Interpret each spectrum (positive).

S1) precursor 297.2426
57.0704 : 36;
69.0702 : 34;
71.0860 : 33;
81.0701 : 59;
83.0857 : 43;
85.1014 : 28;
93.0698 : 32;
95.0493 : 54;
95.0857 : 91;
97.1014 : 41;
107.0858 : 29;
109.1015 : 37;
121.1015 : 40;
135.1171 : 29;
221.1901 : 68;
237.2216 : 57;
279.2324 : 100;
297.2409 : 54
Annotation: [M+H]+ of C18H32O3. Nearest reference: FA 18:2;O; the fit is partial. It comes off at 11.5 min.
Fragment ions: m/z 57.0704 C4H9+ | m/z 69.0702 C5H9+ | m/z 71.0860 C5H11+ | m/z 81.0701 C6H9+ | m/z 83.0857 C6H11+ | m/z 85.1014 C6H13+ | m/z 93.0698 C7H9+ | m/z 95.0857 C7H11+ | m/z 97.1014 C7H13+ | m/z 107.0858 C8H11+ | m/z 109.1015 C8H13+ | m/z 121.1015 C9H13+ | m/z 135.1171 C10H15+ | m/z 279.2324 C18H31O2+ (loss of H2O) | m/z 297.2409 C18H33O3+ (precursor)

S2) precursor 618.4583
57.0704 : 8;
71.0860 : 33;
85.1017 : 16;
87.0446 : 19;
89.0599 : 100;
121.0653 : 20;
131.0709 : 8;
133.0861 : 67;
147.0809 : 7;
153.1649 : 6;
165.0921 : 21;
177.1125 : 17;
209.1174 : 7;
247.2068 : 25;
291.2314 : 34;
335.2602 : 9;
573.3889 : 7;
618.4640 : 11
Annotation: C33H64NO9+; most likely C33H60O9 as [M+NH4]+. No structure assigned. It comes off at 11.4 min.
Fragment ions: m/z 57.0704 C4H9+ | m/z 71.0860 C5H11+ | m/z 85.1017 C6H13+ | m/z 87.0446 C4H7O2+ | m/z 121.0653 C8H9O+ | m/z 131.0709 C6H11O3+ | m/z 147.0809 C10H11O+ | m/z 153.1649 C11H21+ | m/z 165.0921 C10H13O2+ | m/z 209.1174 C12H17O3+ | m/z 247.2068 C17H27O+ | m/z 291.2314 C19H31O2+ | m/z 618.4640 C33H64NO9+ (precursor)

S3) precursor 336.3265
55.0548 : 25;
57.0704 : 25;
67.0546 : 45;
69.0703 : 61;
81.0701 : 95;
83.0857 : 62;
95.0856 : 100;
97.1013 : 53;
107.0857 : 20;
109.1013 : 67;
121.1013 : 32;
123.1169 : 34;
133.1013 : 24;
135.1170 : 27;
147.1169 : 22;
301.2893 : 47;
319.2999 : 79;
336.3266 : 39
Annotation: The ion is C22H42NO+. It comes off at 11.6 min.
Fragment ions: m/z 55.0548 C4H7+ | m/z 57.0704 C4H9+ | m/z 67.0546 C5H7+ | m/z 69.0703 C5H9+ | m/z 81.0701 C6H9+ | m/z 83.0857 C6H11+ | m/z 95.0856 C7H11+ | m/z 97.1013 C7H13+ | m/z 107.0857 C8H11+ | m/z 109.1013 C8H13+ | m/z 121.1013 C9H13+ | m/z 123.1169 C9H15+ | m/z 133.1013 C10H13+ | m/z 135.1170 C10H15+ | m/z 147.1169 C11H15+ | m/z 301.2893 C22H37+ (loss of H2O + NH3) | m/z 319.2999 C22H39O+ (loss of NH3) | m/z 336.3266 C22H42NO+ (precursor)

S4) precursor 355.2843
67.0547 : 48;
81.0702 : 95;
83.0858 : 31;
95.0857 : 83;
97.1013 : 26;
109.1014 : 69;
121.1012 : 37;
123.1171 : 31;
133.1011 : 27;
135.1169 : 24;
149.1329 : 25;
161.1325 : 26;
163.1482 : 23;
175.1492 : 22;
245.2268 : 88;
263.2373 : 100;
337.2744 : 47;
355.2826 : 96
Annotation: C21H38O4, seen as [M+H]+: MG 18:2. It comes off at 11.7 min.
Fragment ions: m/z 81.0702 C6H9+ | m/z 83.0858 C6H11+ | m/z 95.0857 C7H11+ | m/z 97.1013 C7H13+ | m/z 109.1014 C8H13+ | m/z 121.1012 C9H13+ | m/z 123.1171 C9H15+ | m/z 133.1011 C10H13+ | m/z 135.1169 C10H15+ | m/z 149.1329 C11H17+ | m/z 161.1325 C12H17+ | m/z 163.1482 C12H19+ | m/z 175.1492 C13H19+ | m/z 245.2268 C18H29+ | m/z 263.2373 C18H31O+ (loss of C3H8O3) | m/z 337.2744 C21H37O3+ (loss of H2O) | m/z 355.2826 C21H39O4+ (precursor)

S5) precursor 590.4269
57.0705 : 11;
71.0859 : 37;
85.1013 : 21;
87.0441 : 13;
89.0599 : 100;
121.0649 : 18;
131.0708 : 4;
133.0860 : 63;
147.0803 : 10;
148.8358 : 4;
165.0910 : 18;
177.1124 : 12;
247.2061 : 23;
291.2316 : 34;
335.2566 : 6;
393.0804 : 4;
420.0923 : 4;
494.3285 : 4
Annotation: C31H60NO9+; most likely C31H56O9 as [M+NH4]+. No structure assigned. It comes off at 11.4 min.
Ranked candidates for C31H56O9 [M+NH4]+: CCCCCCCCCc1ccc(OCCOCCOCCOCCOCCOCCOCCOCCO)cc1 (0.42) | CCCCCCC(C)(C)c1ccc(OCCOCCOCCOCCOCCOCCOCCOCCO)cc1 (0.07) | CCC(C)CCC(CC)c1ccc(OCCOCCOCCOCCOCCOCCOCCOCCO)cc1 (0.03) | something else (0.48)
Fragment ions: m/z 57.0705 C4H9+ | m/z 71.0859 C5H11+ | m/z 85.1013 C6H13+ | m/z 87.0441 C4H7O2+ | m/z 121.0649 C8H9O+ | m/z 131.0708 C6H11O3+ | m/z 147.0803 C10H11O+ | m/z 165.0910 C10H13O2+ | m/z 247.2061 C17H27O+ | m/z 291.2316 C19H31O2+

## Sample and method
Acquired on: Q Exactive
Material: Burger
Method: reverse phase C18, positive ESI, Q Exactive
Extract: methanol-water 1:1
Data set: Burger ingredients common human diet
Tags: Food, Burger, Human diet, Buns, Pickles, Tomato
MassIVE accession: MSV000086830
